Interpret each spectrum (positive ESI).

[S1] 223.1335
81.070 15 C6H9+
91.054 48 C7H7+
93.069 25 C7H9+
95.049 17 C6H7O+
105.045 11
105.071 35 C8H9+
107.049 19 C7H7O+
109.065 81 C7H9O+
109.101 17 C8H13+
110.072 14
119.060 30
119.085 36 C9H11+
121.064 54 C8H9O+
121.101 11 C9H13+
122.072 43 C8H10O+•
129.069 11 C10H9+ loss of C3H10O3
131.084 13
133.067 10
133.100 17 C10H13+ loss of C3H6O3
135.079 10
137.096 100 C9H13O+ loss of C4H6O2
149.096 22 C10H13O+ loss of C3H6O2
Interpretation: Likely formula C13H18O3 ([M+H]+, ion C13H19O3+). Retention 3.6 min.

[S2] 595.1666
295.061 34 C17H11O5+
307.062 31
325.071 100 C18H13O6+
326.074 23
337.071 82 C19H13O6+
349.072 36
355.081 68 C19H15O7+
379.082 96
380.085 26
391.082 46
403.083 40
409.093 72
421.093 56
427.103 45 C22H19O9+
439.103 64
457.113 93 C23H21O10+
458.116 23
475.120 26
481.114 32 C25H21O10+
523.126 23
541.135 28 C27H25O12+ loss of 3 H2O
559.147 27 C27H27O13+ loss of 2 H2O
Interpretation: Putatively Vicenin 2 (C27H30O15, [M+H]+): O=c1cc(-c2ccc(O)cc2)oc2c(C3OC(CO)C(O)C(O)C3O)c(O)c(C3OC(CO)C(O)C(O)C3O)c(O)c12 The spectrum does not separate it from 5,7-dihydroxy-3-(4-hydroxyphenyl)-6,8-bis[3,4,5-trihydroxy-6-(hydroxymethyl)oxan-2-yl]chromen-4-one (O=c1c(-c2ccc(O)cc2)coc2c(C3OC(CO)C(O)C(O)C3O)c(O)c(C3OC(CO)C(O)C(O)C3O)c(O)c12). Retention 3.4 min.

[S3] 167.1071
77.038 15 C6H5+ loss of C4H10O2
79.054 19 C6H7+ loss of C4H8O2
81.070 9 C6H9+ loss of C4H6O2
91.054 55 C7H7+ loss of C3H8O2
92.055 4
93.070 100 C7H9+ loss of C3H6O2
94.073 5
95.049 25 C6H7O+ loss of C4H8O
95.086 4 C7H11+ loss of C3H4O2
103.055 13 C8H7+ loss of C2H8O2
105.044 69
105.070 62 C8H9+ loss of C2H6O2
106.050 5
106.075 7
107.085 6 C8H11+ loss of C2H4O2
111.081 21 C7H11O+ loss of C3H4O
119.086 19 C9H11+ loss of CH4O2
121.101 60 C9H13+ loss of CH2O2
122.106 5
123.077 4
133.077 9
139.114 4
Interpretation: The ion is C10H15O2+. Retention 3.5 min.

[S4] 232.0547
190.020 29 C9H6N2OS+•
192.017 3
217.030 100 C10H7N3OS+•
218.034 11
219.031 3
232.054 49 C11H10N3OS+ (precursor)
Interpretation: Likely formula C11H9N3OS ([M+H]+, ion C11H10N3OS+). Retention 3.4 min.
Candidates for C11H9N3OS [M+H]+, with the chance of each: 0.12 COc1cccc2nc(-c3cscn3)[nH]c12 (in silico); 0.88 not listed

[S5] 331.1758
79.054 5 C6H7+
81.070 4 C6H9+
85.028 7 C4H5O2+
91.054 5 C7H7+
93.069 38 C7H9+
95.050 3 C6H7O+
95.086 4 C7H11+
97.027 4
105.069 11 C8H9+
111.080 12 C7H11O+
121.065 3
121.101 100 C9H13+
122.105 10
123.117 5 C9H15+
125.059 4 C7H9O2+
127.039 5
131.085 4 C10H11+
139.112 16 C9H15O+
145.048 4
149.096 14 C10H13O+
167.107 19 C10H15O2+
318.039 3
Interpretation: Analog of [(2S,3R,4S,5S,6R)-3,4,5-trihydroxy-6-(hydroxymethyl)oxan-2-yl] (2E,6E)-8-hydroxy-2,6-dimethylocta-2,6-dienoate (CC(=CCO)CCC=C(C)C(=O)OC1OC(CO)C(O)C(O)C1O); mass difference -15.9949, -O. So [M+H]+ of C16H26O7. Likely change: one oxygen fewer (a deoxy form). Treat the relationship as a lead only. Retention 3.5 min.

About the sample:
Source given for the study: food metagenome
Mass spectrometer: maXis
Study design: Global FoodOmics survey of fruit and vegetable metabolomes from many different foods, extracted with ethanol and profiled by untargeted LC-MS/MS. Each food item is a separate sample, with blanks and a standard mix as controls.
Extract: ethanol
Method: dilution 1x
Data set: GFOP - Food - Plate16 fruit/veg
Tags: Global FoodOmics, GFOP, food, fruit, vegetable, metabolome
Repository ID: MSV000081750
